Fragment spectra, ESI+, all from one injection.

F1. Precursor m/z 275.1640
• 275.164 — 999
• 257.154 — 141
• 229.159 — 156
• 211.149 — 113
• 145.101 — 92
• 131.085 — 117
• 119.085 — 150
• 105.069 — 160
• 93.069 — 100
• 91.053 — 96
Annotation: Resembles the [M+H]+ spectrum of parthenolide (C=C1C(=O)OC2C1CCC(C)=CCCC1(C)OC21, m/z 249.1485); the precursor differs by +C2H2. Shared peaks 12, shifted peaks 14. Ion C17H23O3+, neutral C17H22O3. The scaffold is a hypothesis. It comes off at 616 s.
Annotated peaks: 91.053 C7H7+; 93.069 C7H9+; 105.069 C8H9+; 119.085 C9H11+; 229.159 C16H21O+; 257.154 C17H21O2+; 275.164 C17H23O3+ precursor

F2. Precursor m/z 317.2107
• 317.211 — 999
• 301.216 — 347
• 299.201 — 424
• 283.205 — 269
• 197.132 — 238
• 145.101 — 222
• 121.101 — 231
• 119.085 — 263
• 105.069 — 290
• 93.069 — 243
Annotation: Composition C20H29O3+; not identified further. It comes off at 616 s.
Annotated peaks: 93.069 C7H9+; 105.069 C8H9+; 119.085 C9H11+; 299.201 C20H27O2+; 317.211 C20H29O3+ precursor

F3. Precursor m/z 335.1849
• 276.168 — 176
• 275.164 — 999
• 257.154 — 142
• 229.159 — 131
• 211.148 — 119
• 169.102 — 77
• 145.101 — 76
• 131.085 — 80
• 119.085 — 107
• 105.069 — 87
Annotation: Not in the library, but it fragments like 2(3H)-Furanone, 5-[4-[1-(acetyloxy)-4-oxo-5-[(2Z)-2-penten-1-yl]-2-cyclopenten-1-yl]butyl]dihydro- (CCC=CCC1C(=O)C=CC1(CCCCC1CCC(=O)O1)OC(C)=O) offset by -14.0157 = -CH2. (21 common, 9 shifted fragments) So [M+H]+ of C19H26O5. The formula is firmer than the structure. It comes off at 617 s.
Annotated peaks: 105.069 C8H9+; 119.085 C9H11+; 275.164 C17H23O3+

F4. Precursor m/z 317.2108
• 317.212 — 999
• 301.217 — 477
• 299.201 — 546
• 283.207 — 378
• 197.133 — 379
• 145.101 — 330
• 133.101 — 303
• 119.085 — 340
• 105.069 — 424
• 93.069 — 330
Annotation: Composition C20H29O3+; not identified further. It comes off at 618 s.
Annotated peaks: 93.069 C7H9+; 105.069 C8H9+; 119.085 C9H11+; 299.201 C20H27O2+; 317.212 C20H29O3+ precursor

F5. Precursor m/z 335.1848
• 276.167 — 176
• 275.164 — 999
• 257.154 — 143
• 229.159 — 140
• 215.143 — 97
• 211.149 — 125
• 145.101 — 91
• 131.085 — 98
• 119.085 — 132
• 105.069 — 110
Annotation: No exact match. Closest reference: 2(3H)-Furanone, 5-[4-[1-(acetyloxy)-4-oxo-5-[(2Z)-2-penten-1-yl]-2-cyclopenten-1-yl]butyl]dihydro-, CCC=CCC1C(=O)C=CC1(CCCCC1CCC(=O)O1)OC(C)=O ([M+H]+ 349.2010), shifted by -14.0157 (-CH2). (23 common, 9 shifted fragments) Ion C19H27O5+, neutral C19H26O5. Treat the relationship as a lead only. It comes off at 619 s.
Annotated peaks: 105.069 C8H9+; 119.085 C9H11+; 215.143 C15H19O+; 229.159 C16H21O+; 257.154 C17H21O2+; 275.164 C17H23O3+

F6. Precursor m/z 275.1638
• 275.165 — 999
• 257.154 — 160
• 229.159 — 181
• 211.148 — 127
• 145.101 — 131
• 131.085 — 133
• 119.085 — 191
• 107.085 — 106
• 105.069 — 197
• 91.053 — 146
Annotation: Composition C17H23O3+; not identified further. May be an in-source fragment of F3. It comes off at 619 s.
Annotated peaks: 91.053 C7H7+; 105.069 C8H9+; 107.085 C8H11+; 119.085 C9H11+; 257.154 C17H21O2+; 275.165 C17H23O3+ precursor

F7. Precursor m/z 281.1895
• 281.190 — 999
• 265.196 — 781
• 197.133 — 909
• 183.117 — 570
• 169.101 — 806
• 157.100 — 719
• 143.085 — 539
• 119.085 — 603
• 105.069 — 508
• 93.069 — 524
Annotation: Composition C20H25O+; not identified further. Likely class: Prenol lipids. It comes off at 620 s.
Annotated peaks: 93.069 C7H9+; 105.069 C8H9+; 119.085 C9H11+; 143.085 C11H11+; 281.190 C20H25O+ precursor

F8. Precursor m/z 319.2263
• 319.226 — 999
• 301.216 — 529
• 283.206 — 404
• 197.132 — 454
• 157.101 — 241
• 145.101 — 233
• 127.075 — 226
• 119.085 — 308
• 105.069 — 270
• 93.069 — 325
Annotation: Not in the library, but it fragments like pregnenolone (CC(=O)C1CCC2C3CC=C4CC(O)CCC4(C)C3CCC12C) offset by +1.9793 = +O -CH2. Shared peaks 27, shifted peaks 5. Formula C20H30O3, [M+H]+. The link is tentative. It comes off at 621 s.
Annotated peaks: 93.069 C7H9+; 105.069 C8H9+; 119.085 C9H11+; 283.206 C20H27O+; 301.216 C20H29O2+; 319.226 C20H31O3+ precursor

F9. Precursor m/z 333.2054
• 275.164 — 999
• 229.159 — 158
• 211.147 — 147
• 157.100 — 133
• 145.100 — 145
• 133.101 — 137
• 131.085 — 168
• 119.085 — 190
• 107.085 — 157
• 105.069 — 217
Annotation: Composition C20H29O4+; not identified further. It comes off at 622 s.
Annotated peaks: 105.069 C8H9+; 107.085 C8H11+; 119.085 C9H11+; 275.164 C17H23O3+

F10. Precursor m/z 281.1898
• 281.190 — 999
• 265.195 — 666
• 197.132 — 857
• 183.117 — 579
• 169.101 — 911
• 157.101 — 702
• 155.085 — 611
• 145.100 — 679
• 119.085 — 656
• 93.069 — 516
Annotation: Composition C20H25O+; not identified further. It comes off at 622 s.
Annotated peaks: 93.069 C7H9+; 119.085 C9H11+; 155.085 C12H11+; 281.190 C20H25O+ precursor

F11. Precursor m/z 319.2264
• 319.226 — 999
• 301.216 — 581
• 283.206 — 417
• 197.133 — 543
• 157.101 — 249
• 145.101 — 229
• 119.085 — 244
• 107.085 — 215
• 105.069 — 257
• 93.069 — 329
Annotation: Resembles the [M+H]+ spectrum of pregnenolone (CC(=O)C1CCC2C3CC=C4CC(O)CCC4(C)C3CCC12C, m/z 317.2475); the precursor differs by +O -CH2. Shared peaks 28, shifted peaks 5. Likely C20H30O3, observed as [M+H]+. Treat the relationship as a lead only. It comes off at 623 s.
Annotated peaks: 93.069 C7H9+; 105.069 C8H9+; 107.085 C8H11+; 119.085 C9H11+; 283.206 C20H27O+; 301.216 C20H29O2+; 319.226 C20H31O3+ precursor

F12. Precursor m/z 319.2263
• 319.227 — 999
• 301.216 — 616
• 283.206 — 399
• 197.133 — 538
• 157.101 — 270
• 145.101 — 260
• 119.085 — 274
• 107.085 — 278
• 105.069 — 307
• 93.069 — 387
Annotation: Composition C20H31O3+; not identified further. It comes off at 624 s.
Annotated peaks: 93.069 C7H9+; 105.069 C8H9+; 107.085 C8H11+; 119.085 C9H11+; 283.206 C20H27O+; 301.216 C20H29O2+; 319.227 C20H31O3+ precursor

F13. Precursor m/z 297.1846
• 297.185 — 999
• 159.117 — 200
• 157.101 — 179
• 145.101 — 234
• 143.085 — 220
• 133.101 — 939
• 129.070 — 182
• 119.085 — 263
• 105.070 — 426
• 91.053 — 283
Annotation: Composition C20H25O2+; not identified further. It comes off at 626 s.
Annotated peaks: 91.053 C7H7+; 105.070 C8H9+; 119.085 C9H11+; 129.070 C10H9+; 143.085 C11H11+; 297.185 C20H25O2+ precursor

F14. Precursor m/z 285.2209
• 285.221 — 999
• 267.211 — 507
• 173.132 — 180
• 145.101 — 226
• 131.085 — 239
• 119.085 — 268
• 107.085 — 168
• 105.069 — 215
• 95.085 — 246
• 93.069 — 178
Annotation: Composition C20H29O+; not identified further. It comes off at 629 s.
Annotated peaks: 93.069 C7H9+; 95.085 C7H11+; 105.069 C8H9+; 107.085 C8H11+; 119.085 C9H11+; 267.211 C20H27+; 285.221 C20H29O+ precursor

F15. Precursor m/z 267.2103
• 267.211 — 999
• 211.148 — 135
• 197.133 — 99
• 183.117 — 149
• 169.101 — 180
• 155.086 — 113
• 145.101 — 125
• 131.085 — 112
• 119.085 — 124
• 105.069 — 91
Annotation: Composition C20H27+; not identified further. It comes off at 629 s.
Annotated peaks: 105.069 C8H9+; 119.085 C9H11+; 155.086 C12H11+; 267.211 C20H27+ precursor

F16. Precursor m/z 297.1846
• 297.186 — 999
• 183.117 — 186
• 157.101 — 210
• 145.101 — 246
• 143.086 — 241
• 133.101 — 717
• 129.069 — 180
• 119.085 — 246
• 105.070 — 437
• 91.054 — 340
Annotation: Composition C20H25O2+; not identified further. It comes off at 629 s.
Annotated peaks: 91.054 C7H7+; 105.070 C8H9+; 119.085 C9H11+; 129.069 C10H9+; 143.086 C11H11+; 297.186 C20H25O2+ precursor

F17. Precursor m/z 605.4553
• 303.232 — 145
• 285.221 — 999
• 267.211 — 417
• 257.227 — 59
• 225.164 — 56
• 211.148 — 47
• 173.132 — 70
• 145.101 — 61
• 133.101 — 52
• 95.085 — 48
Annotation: Composition C40H61O4+; not identified further. It comes off at 630 s.
Annotated peaks: 95.085 C7H11+; 225.164 C17H21+; 257.227 C19H29+; 267.211 C20H27+; 285.221 C20H29O+

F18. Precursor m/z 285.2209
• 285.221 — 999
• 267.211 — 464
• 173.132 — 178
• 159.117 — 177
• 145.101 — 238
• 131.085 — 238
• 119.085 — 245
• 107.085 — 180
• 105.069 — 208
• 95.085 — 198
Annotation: Composition C20H29O+; not identified further. Possibly an in-source product of F17. It comes off at 630 s.
Annotated peaks: 95.085 C7H11+; 105.069 C8H9+; 107.085 C8H11+; 119.085 C9H11+; 267.211 C20H27+; 285.221 C20H29O+ precursor

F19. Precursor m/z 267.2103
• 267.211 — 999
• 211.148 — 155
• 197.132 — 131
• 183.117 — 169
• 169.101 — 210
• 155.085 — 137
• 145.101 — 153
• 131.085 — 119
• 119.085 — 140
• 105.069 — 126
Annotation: Composition C20H27+; not identified further. It comes off at 630 s.
Annotated peaks: 105.069 C8H9+; 119.085 C9H11+; 155.085 C12H11+; 267.211 C20H27+ precursor

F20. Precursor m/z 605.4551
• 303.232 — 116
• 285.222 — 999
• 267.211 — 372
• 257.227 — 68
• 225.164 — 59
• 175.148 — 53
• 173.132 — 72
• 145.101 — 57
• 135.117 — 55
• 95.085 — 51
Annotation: Composition C40H61O4+; not identified further. It comes off at 631 s.
Annotated peaks: 95.085 C7H11+; 175.148 C13H19+; 225.164 C17H21+; 257.227 C19H29+; 267.211 C20H27+; 285.222 C20H29O+; 303.232 C20H31O2+

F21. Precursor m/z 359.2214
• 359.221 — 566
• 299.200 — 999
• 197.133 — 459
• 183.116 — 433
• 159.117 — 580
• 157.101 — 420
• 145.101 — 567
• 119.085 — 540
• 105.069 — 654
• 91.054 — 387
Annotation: Composition C22H31O4+; not identified further. It comes off at 633 s.
Annotated peaks: 91.054 C7H7+; 105.069 C8H9+; 119.085 C9H11+; 299.200 C20H27O2+; 359.221 C22H31O4+ precursor

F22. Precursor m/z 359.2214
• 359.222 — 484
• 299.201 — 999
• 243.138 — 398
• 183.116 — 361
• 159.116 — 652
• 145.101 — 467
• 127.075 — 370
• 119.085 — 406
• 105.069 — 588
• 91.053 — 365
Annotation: Composition C22H31O4+; not identified further. It comes off at 634 s.
Annotated peaks: 91.053 C7H7+; 105.069 C8H9+; 119.085 C9H11+; 127.075 C7H11O2+; 243.138 C16H19O2+; 299.201 C20H27O2+; 359.222 C22H31O4+ precursor

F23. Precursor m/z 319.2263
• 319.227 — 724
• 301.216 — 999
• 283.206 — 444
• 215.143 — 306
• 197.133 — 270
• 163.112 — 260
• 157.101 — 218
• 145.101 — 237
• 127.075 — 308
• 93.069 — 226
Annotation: Level 3: related to the [M+H]+ ion of nandrolone, CC12CCC3C4=C(CCC3C1CCC2O)CC(=O)CC4, with +C2H4O (+44.0262 Da). 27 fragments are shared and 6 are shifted. Likely C20H30O3, observed as [M+H]+. The scaffold is a hypothesis. It comes off at 636 s.
Annotated peaks: 93.069 C7H9+; 127.075 C7H11O2+; 163.112 C11H15O+; 215.143 C15H19O+; 283.206 C20H27O+; 301.216 C20H29O2+; 319.227 C20H31O3+ precursor

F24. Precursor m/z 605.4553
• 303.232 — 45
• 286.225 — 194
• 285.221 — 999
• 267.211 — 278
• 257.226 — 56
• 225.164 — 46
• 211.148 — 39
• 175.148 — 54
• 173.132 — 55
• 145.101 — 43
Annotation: Composition C40H61O4+; not identified further. It comes off at 636 s.
Annotated peaks: 175.148 C13H19+; 225.164 C17H21+; 257.226 C19H29+; 267.211 C20H27+; 285.221 C20H29O+; 303.232 C20H31O2+

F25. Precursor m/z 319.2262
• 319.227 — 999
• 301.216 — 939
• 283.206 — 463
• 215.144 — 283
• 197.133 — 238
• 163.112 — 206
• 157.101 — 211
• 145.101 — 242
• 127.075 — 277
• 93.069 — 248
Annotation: Composition C20H31O3+; not identified further. It comes off at 637 s.
Annotated peaks: 93.069 C7H9+; 127.075 C7H11O2+; 163.112 C11H15O+; 283.206 C20H27O+; 301.216 C20H29O2+; 319.227 C20H31O3+ precursor

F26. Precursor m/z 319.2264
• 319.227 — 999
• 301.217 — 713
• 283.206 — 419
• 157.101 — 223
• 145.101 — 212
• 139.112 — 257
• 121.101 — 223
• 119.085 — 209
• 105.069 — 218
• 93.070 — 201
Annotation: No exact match. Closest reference: pregnenolone, CC(=O)C1CCC2C3CC=C4CC(O)CCC4(C)C3CCC12C ([M+H]+ 317.2475), shifted by +1.9793 (+O -CH2). (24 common, 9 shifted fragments) Ion C20H31O3+, neutral C20H30O3. The link is tentative. It comes off at 639 s.
Annotated peaks: 93.070 C7H9+; 105.069 C8H9+; 119.085 C9H11+; 283.206 C20H27O+; 301.217 C20H29O2+; 319.227 C20H31O3+ precursor

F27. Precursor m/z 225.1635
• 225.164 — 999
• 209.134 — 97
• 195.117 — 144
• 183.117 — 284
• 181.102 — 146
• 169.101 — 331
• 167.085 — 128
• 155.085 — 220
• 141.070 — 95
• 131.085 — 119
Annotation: Composition C17H21+; not identified further. It comes off at 639 s.
Annotated peaks: 141.070 C11H9+; 155.085 C12H11+; 167.085 C13H11+; 195.117 C15H15+; 225.164 C17H21+ precursor

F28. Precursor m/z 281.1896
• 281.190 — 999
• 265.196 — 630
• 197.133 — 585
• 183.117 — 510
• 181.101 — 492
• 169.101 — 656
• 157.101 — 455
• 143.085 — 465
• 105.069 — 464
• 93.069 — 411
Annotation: Composition C20H25O+; not identified further. Likely class: Prenol lipids. It comes off at 644 s.
Annotated peaks: 93.069 C7H9+; 105.069 C8H9+; 143.085 C11H11+; 181.101 C14H13+; 281.190 C20H25O+ precursor

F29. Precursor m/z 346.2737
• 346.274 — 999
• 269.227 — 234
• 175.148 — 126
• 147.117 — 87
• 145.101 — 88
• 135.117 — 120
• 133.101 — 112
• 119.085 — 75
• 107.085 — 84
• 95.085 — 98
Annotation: Composition C22H36NO2+; not identified further. It comes off at 645 s.
Annotated peaks: 95.085 C7H11+; 107.085 C8H11+; 119.085 C9H11+; 175.148 C13H19+; 269.227 C20H29+; 346.274 C22H36NO2+ precursor

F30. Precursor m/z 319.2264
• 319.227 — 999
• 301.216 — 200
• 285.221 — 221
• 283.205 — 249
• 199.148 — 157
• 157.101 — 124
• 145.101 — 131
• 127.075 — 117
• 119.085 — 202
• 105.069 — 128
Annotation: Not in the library, but it fragments like pregnenolone (CC(=O)C1CCC2C3CC=C4CC(O)CCC4(C)C3CCC12C) offset by +1.9793 = +O -CH2. 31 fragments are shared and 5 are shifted. Ion C20H31O3+, neutral C20H30O3. The scaffold is a hypothesis. It comes off at 648 s.
Annotated peaks: 105.069 C8H9+; 119.085 C9H11+; 199.148 C15H19+; 283.205 C20H27O+; 301.216 C20H29O2+; 319.227 C20H31O3+ precursor

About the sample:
Organism: Dictyota pulchella
Acquired on: impact II
Preparation in this study: Organic extracts (MeOH; BuOH and EtOAc fractions of Dichothrix) analyzed by LC-MS/MS on a Bruker impact II.
Data set: Sea Urchin Feeding studies
Repository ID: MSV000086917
